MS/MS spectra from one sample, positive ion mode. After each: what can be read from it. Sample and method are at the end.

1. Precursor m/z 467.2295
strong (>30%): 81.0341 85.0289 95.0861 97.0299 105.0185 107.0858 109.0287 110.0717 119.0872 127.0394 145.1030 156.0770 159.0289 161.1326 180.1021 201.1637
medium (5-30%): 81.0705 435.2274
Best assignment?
Composition C24H35O9+; not identified further. Class: Prenol lipids. Elutes at 188 s.
Peak formulas, by exact mass: 81.0341 C5H5O+; 81.0705 C6H9+; 85.0289 C4H5O2+; 95.0861 C7H11+; 105.0185 C3H5O4+; 107.0858 C8H11+; 109.0287 C6H5O2+; 127.0394 C6H7O3+; 159.0289 C6H7O5+; 161.1326 C12H17+; 201.1637 C15H21+

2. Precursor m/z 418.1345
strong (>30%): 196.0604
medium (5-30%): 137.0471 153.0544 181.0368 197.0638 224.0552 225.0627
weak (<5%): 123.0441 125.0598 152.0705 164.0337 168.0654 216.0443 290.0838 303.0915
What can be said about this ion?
C17H24NO11+; most likely C17H23NO11 as [M+H]+. No structure assigned. Class: Organooxygen compounds. Elutes at 143 s.
Peak formulas, by exact mass: 137.0471 C7H7NO2+•; 153.0544 C8H9O3+; 181.0368 C8H7NO4+•; 196.0604 C9H10NO4+; 224.0552 C10H10NO5+
Possible structures for C17H23NO11 [M+H]+ (probability): HDM2BOA-glucoside, COc1ccc2c(c1OC)OC(OC1OC(CO)C(O)C(O)C1O)C(=O)N2OC (0.44); other (0.56)

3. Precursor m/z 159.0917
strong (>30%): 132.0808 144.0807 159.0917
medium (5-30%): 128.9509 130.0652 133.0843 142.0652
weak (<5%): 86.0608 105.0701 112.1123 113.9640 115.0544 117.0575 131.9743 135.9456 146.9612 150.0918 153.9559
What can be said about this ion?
C10H11N2+; most likely C10H10N2 as [M+H]+. No structure assigned. Elutes at 105 s.
Peak formulas, by exact mass: 115.0544 C9H7+ loss of CH4N2; 130.0652 C9H8N+ loss of CH3N; 132.0808 C9H10N+ loss of HCN; 142.0652 C10H8N+ loss of NH3; 159.0917 precursor
Possible structures for C10H10N2 [M+H]+ (probability): 1,2,3,4-tetrahydropyrrolo[2,3-b]indole, c1ccc2c3c([nH]c2c1)NCC3 (0.28); 4-(1H-pyridin-4-ylidene)-1H-pyridine, C1=CC(=C2C=CNC=C2)C=CN1 (0.07); 3-(aziridin-2-yl)-1H-indole, c1ccc2c(C3CN3)c[nH]c2c1 (0.05); 1,2,3,4-tetrahydropyrrolo[3,4-b]indole, c1ccc2c3c([nH]c2c1)CNC3 (0.05); 2-(1H-indol-3-yl)ethanimine, N=CCc1c[nH]c2ccccc12 (0.04); other (0.51)

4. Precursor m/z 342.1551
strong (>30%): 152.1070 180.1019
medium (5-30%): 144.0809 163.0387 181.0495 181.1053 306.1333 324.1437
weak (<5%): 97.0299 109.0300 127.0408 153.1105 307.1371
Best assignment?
C16H24NO7+; most likely C16H23NO7 as [M+H]+. No structure assigned. Elutes at 172 s.
Peak formulas, by exact mass: 144.0809 C10H10N+; 152.1070 C9H14NO+; 163.0387 C9H7O3+; 180.1019 C10H14NO2+; 181.0495 C9H9O4+; 306.1333 C16H20NO5+ loss of 2 H2O; 324.1437 C16H22NO6+ loss of H2O

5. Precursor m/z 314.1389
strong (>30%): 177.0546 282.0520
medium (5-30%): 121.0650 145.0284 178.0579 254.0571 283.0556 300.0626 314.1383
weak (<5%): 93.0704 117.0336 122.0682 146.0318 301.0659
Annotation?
Composition C18H20NO4+; not identified further. Class: Phenols. Elutes at 187 s.
Peak formulas, by exact mass: 121.0650 C8H9O+; 145.0284 C9H5O2+; 177.0546 C10H9O3+; 254.0571 C15H10O4+•; 314.1383 precursor

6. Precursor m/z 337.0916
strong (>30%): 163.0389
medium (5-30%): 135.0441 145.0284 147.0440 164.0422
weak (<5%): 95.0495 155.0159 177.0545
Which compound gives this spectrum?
Composition C16H17O8+; not identified further. Class: Cinnamic acids and derivatives. Elutes at 131 s.
Peak formulas, by exact mass: 135.0441 C8H7O2+; 145.0284 C9H5O2+; 147.0440 C9H7O2+; 163.0389 C9H7O3+

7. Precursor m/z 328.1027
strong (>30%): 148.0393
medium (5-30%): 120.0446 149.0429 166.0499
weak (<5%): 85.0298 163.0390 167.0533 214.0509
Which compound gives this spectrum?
C14H18NO8+; most likely C14H17NO8 as [M+H]+. No structure assigned. Elutes at 104 s.
Peak formulas, by exact mass: 120.0446 C7H6NO+; 148.0393 C8H6NO2+; 166.0499 C8H8NO3+
Possible structures for C14H17NO8 [M+H]+ (probability): HBOA + O-Hex, O=C1Nc2ccccc2OC1OC1OC(CO)C(O)C(O)C1O (0.37); O=C1Oc2ccccc2NC1OC1OC(CO)C(O)C(O)C1O (0.11); other (0.52)

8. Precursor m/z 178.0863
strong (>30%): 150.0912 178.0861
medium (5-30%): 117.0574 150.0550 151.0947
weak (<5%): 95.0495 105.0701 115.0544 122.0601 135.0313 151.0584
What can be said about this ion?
C10H12NO2+; most likely C10H11NO2 as [M+H]+. No structure assigned. Elutes at 82 s.
Peak formulas, by exact mass: 115.0544 C9H7+ loss of CH5NO2; 150.0550 C8H8NO2+ loss of C2H4; 150.0912 C9H12NO+ loss of CO; 178.0861 precursor

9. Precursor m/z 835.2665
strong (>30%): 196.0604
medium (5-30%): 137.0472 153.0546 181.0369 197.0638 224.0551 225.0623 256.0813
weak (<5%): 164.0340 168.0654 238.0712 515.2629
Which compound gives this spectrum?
Not annotated. Elutes at 132 s.

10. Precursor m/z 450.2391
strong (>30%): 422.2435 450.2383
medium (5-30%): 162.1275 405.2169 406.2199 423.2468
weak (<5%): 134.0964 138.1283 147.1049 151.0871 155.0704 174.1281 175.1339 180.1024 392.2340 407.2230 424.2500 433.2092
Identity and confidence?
C26H32N3O4+; most likely C26H31N3O4 as [M+H]+. No structure assigned. Class: Carboxylic acids and derivatives. Elutes at 185 s.
Peak formulas, by exact mass: 134.0964 C9H12N+; 155.0704 C8H11O3+; 162.1275 C11H16N+; 174.1281 C12H16N+; 405.2169 C25H29N2O3+ loss of CH3NO; 422.2435 C25H32N3O3+ loss of CO; 450.2383 precursor
Possible structures for C26H31N3O4 [M+H]+ (probability): Cycloexpansamine A, CC1(C)CC(=O)c2c(O)ccc3c2N1C(=O)C31CC23CN4CCCC4(CC2C1(C)C)C(=O)N3 (0.30); CC1(C)C=Cc2c(cc(O)c3c2NC(=O)C32CC34CN5CCCC5(CC3C2(C)C)C(=O)N4)O1 (in silico) (0.04); other (0.66)

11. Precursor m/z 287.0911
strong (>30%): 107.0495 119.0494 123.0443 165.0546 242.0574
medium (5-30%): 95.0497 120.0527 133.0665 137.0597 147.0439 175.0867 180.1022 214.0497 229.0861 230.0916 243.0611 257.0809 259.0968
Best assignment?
C16H15O5+; most likely C16H14O5 as [M+H]+. No structure assigned. Elutes at 164 s.
Peak formulas, by exact mass: 95.0497 C6H7O+; 107.0495 C7H7O+; 119.0494 C8H7O+; 123.0443 C7H7O2+; 137.0597 C8H9O2+; 147.0439 C9H7O2+; 165.0546 C9H9O3+; 229.0861 C14H13O3+ loss of C2H2O2; 242.0574 C14H10O4+•; 257.0809 C15H13O4+ loss of CH2O; 259.0968 C15H15O4+ loss of CO

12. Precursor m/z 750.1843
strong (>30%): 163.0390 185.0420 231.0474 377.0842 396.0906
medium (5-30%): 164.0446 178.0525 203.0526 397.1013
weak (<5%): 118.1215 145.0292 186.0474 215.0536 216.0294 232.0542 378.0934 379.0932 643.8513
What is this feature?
Unassigned. Elutes at 107 s.

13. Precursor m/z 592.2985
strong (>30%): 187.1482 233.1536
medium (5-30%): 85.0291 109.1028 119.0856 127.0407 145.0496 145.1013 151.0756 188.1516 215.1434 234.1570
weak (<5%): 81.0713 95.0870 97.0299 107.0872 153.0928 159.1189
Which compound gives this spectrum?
C27H46NO13+; most likely C27H42O13 as [M+NH4]+. No structure assigned. Class: Prenol lipids. Elutes at 177 s.
Peak formulas, by exact mass: 85.0291 C4H5O2+; 119.0856 C9H11+; 145.0496 C6H9O4+; 145.1013 C11H13+; 151.0756 C9H11O2+; 187.1482 C14H19+; 215.1434 C15H19O+; 233.1536 C15H21O2+

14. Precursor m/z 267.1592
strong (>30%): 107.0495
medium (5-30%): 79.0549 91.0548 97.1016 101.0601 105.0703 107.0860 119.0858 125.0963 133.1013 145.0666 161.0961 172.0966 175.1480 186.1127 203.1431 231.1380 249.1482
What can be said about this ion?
Composition C15H23O4+; not identified further. Elutes at 162 s.
Peak formulas, by exact mass: 79.0549 C6H7+; 91.0548 C7H7+; 97.1016 C7H13+; 101.0601 C5H9O2+; 105.0703 C8H9+; 107.0495 C7H7O+; 107.0860 C8H11+; 119.0858 C9H11+; 125.0963 C8H13O+; 133.1013 C10H13+; 161.0961 C11H13O+; 175.1480 C13H19+ loss of C2H4O4; 203.1431 C14H19O+ loss of CH2O2 + H2O; 231.1380 C15H19O2+ loss of 2 H2O; 249.1482 C15H21O3+ loss of H2O

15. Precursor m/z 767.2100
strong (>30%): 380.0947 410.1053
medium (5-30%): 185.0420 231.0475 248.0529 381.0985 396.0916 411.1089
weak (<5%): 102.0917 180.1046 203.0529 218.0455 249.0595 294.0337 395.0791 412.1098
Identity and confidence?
Unassigned. Elutes at 121 s.

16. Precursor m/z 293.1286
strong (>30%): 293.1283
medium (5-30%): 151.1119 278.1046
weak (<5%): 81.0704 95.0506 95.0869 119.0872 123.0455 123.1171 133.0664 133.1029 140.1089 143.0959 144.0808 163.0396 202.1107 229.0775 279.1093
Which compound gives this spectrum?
Composition C18H17N2O2+; not identified further. Elutes at 179 s.
Peak formulas, by exact mass: 81.0704 C6H9+; 144.0808 C10H10N+; 202.1107 C12H14N2O+•; 229.0775 C16H9N2+ loss of C2H8O2; 278.1046 C17H14N2O2+•; 293.1283 precursor

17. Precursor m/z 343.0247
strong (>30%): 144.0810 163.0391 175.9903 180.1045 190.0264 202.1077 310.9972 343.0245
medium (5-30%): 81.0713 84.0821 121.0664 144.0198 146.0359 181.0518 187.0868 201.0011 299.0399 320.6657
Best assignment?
Not annotated. Elutes at 156 s.

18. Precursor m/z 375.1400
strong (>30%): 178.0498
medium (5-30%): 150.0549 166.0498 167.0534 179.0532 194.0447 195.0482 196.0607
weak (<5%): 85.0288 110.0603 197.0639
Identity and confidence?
C15H23N2O9+; most likely C15H19NO9 as [M+NH4]+. No structure assigned. Elutes at 122 s.
Peak formulas, by exact mass: 150.0549 C8H8NO2+; 166.0498 C8H8NO3+; 178.0498 C9H8NO3+; 194.0447 C9H8NO4+; 196.0607 C9H10NO4+
Possible structures for C15H19NO9 [M+NH4]+ (probability): HMBOA + O-Hex, COc1ccc2c(c1)OC(OC1OC(CO)C(O)C(O)C1O)C(=O)N2 (0.40); COc1ccc2c(c1)OC(C1OC(CO)C(O)C(O)C1O)C(=O)N2O (0.03); other (0.57)

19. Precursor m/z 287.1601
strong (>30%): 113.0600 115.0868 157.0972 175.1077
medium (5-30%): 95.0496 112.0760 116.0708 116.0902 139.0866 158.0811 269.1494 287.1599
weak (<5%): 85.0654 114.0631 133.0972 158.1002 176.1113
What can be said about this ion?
C13H23N2O5+; most likely C13H22N2O5 as [M+H]+. No structure assigned. Class: Carboxylic acids and derivatives. Elutes at 87 s.
Peak formulas, by exact mass: 95.0496 C6H7O+; 112.0760 C6H10NO+; 113.0600 C6H9O2+; 115.0868 C5H11N2O+; 116.0708 C5H10NO2+; 139.0866 C7H11N2O+; 157.0972 C7H13N2O2+; 158.0811 C7H12NO3+; 175.1077 C7H15N2O3+; 269.1494 C13H21N2O4+ loss of H2O; 287.1599 precursor
Possible structures for C13H22N2O5 [M+H]+ (probability): CC(=O)NC(CCCNC(=O)C=C(C)CCO)C(=O)O (in silico) (0.16); CC(=O)CCCC(=O)NCCCC(NC(C)=O)C(=O)O (in silico) (0.03); other (0.81)

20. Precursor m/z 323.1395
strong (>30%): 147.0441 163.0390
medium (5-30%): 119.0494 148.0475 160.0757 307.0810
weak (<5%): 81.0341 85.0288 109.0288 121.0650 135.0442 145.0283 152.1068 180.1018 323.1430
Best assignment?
C19H18N2O3, seen as [M+H]+; assigned to N-(p-Coumaroyl) serotonin, O=C(C=Cc1ccc(O)cc1)NCCc1c[nH]c2ccc(O)cc12. Class: Indoles and derivatives. Elutes at 180 s.
Peak formulas, by exact mass: 119.0494 C8H7O+ (piece *C=Cc1ccc(O)cc1); 147.0441 C9H7O2+ coumaroyl acylium; 160.0757 C10H10NO+ (piece *CCc1c[nH]c2ccc(O)cc12); 163.0390 C9H7O3+; 323.1430 precursor
Possible structures for C19H18N2O3 [M+H]+ (probability): N-(p-Coumaroyl) serotonin, O=C(C=Cc1ccc(O)cc1)NCCc1c[nH]c2ccc(O)cc12 (0.91); other (0.09)

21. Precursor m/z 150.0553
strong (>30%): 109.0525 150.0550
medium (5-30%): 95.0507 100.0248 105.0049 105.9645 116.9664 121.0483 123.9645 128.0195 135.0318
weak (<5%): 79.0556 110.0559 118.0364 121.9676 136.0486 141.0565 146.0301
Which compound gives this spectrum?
Composition C8H8NO2+; not identified further. May be an in-source fragment. Elutes at 94 s.
Peak formulas, by exact mass: 109.0525 C6H7NO+•; 150.0550 precursor

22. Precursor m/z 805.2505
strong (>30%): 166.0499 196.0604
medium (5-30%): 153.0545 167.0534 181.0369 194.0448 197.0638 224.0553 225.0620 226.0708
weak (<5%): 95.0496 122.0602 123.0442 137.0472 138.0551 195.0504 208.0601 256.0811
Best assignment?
Not annotated. Elutes at 136 s.

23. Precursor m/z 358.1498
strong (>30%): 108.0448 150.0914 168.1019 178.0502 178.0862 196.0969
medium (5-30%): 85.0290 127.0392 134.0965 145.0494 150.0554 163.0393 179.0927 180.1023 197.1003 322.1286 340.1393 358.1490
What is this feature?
Tentative composition C16H24NO8+. Elutes at 64 s.
Peak formulas, by exact mass: 85.0290 C4H5O2+; 108.0448 C6H6NO+; 127.0392 C6H7O3+; 134.0965 C9H12N+; 145.0494 C6H9O4+; 150.0554 C8H8NO2+; 150.0914 C9H12NO+; 163.0393 C9H7O3+; 168.1019 C9H14NO2+; 178.0502 C9H8NO3+; 178.0862 C10H12NO2+; 179.0927 C7H15O5+; 180.1023 C10H14NO2+; 196.0969 C10H14NO3+; 322.1286 C16H20NO6+ loss of 2 H2O; 340.1393 C16H22NO7+ loss of H2O; 358.1490 precursor

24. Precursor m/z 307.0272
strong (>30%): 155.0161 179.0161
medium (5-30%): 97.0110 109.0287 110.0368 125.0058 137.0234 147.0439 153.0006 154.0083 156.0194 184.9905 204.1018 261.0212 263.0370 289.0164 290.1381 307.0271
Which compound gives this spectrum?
Formula C14H10O6S ([M+H]+), rings plus double bonds: 10. No structure assigned. Elutes at 115 s.
Peak formulas, by exact mass: 97.0110 C5H5S+; 109.0287 C6H5O2+; 125.0058 C6H5OS+; 137.0234 C7H5O3+; 147.0439 C9H7O2+; 153.0006 C7H5O2S+; 155.0161 C7H7O2S+; 179.0161 C9H7O2S+; 184.9905 C7H5O4S+; 261.0212 C13H9O4S+ loss of CH2O2; 263.0370 C13H11O4S+ loss of CO2; 289.0164 C14H9O5S+ loss of H2O; 307.0271 precursor

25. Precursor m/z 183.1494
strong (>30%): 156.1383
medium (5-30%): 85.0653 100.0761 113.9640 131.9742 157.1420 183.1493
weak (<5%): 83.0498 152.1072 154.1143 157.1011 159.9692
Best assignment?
C10H19N2O+; most likely C10H18N2O as [M+H]+. No structure assigned. Elutes at 171 s.
Peak formulas, by exact mass: 85.0653 C5H9O+ loss of C5H10N2; 100.0761 C5H10NO+ loss of C5H9N; 156.1383 C9H18NO+ loss of HCN; 183.1493 precursor

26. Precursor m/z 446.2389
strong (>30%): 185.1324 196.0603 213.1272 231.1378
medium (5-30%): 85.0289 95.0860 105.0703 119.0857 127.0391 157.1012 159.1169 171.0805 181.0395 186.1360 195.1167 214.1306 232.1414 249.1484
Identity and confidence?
Composition C21H36NO9+; not identified further. Elutes at 155 s.
Peak formulas, by exact mass: 85.0289 C4H5O2+; 95.0860 C7H11+; 105.0703 C8H9+; 119.0857 C9H11+; 127.0391 C6H7O3+; 157.1012 C12H13+; 159.1169 C12H15+; 171.0805 C12H11O+; 185.1324 C14H17+; 195.1167 C15H15+; 196.0603 C9H10NO4+; 213.1272 C15H17O+; 231.1378 C15H19O2+; 249.1484 C15H21O3+

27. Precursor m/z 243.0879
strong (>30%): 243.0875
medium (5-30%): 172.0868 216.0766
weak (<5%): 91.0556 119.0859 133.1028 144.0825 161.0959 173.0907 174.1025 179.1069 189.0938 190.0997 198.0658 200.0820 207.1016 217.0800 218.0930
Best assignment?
Level 2: lumichrome | C12H10N4O2 | [M+H]+ | c1(=O)[nH]c(=O)c2nc3cc(C)c(C)cc3nc2[nH]1. Class: Organoheterocyclic compounds > Pteridines and derivatives. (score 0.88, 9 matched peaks). Elutes at 164 s.
Peak formulas, by exact mass: 172.0868 C10H10N3+ loss of C2HNO2; 198.0658 C11H8N3O+ loss of CH3NO; 200.0820 C11H10N3O+ loss of HNCO; 216.0766 C11H10N3O2+ loss of HCN; 243.0875 precursor

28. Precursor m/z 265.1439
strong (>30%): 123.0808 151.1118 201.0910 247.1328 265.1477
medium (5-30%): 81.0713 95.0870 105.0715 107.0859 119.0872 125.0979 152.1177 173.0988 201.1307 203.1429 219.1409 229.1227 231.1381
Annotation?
Composition C15H21O4+; not identified further. Elutes at 181 s.
Peak formulas, by exact mass: 107.0859 C8H11+; 123.0808 C8H11O+; 151.1118 C10H15O+; 201.0910 C13H13O2+ loss of C2H8O2; 203.1429 C14H19O+ loss of CH2O3; 229.1227 C15H17O2+ loss of 2 H2O; 247.1328 C15H19O3+ loss of H2O

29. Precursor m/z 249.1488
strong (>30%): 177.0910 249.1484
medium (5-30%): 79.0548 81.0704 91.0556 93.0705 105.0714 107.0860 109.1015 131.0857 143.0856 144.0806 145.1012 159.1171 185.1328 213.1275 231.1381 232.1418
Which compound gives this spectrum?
C15H21O3+; most likely C15H20O3 as [M+H]+. No structure assigned. Elutes at 174 s.
Peak formulas, by exact mass: 79.0548 C6H7+; 81.0704 C6H9+; 93.0705 C7H9+; 107.0860 C8H11+; 109.1015 C8H13+; 131.0857 C10H11+; 143.0856 C11H11+; 145.1012 C11H13+; 159.1171 C12H15+ loss of C3H6O3; 177.0910 C11H13O2+ loss of C4H8O; 185.1328 C14H17+ loss of CH2O2 + H2O; 213.1275 C15H17O+ loss of 2 H2O; 231.1381 C15H19O2+ loss of H2O; 249.1484 precursor

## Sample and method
Organism or sample type: Zea mays
Mass spectrometer: Q-Exactive
Health: infected
Method: Q-Exactive LC-MS/MS
Project: 3D-Maize I
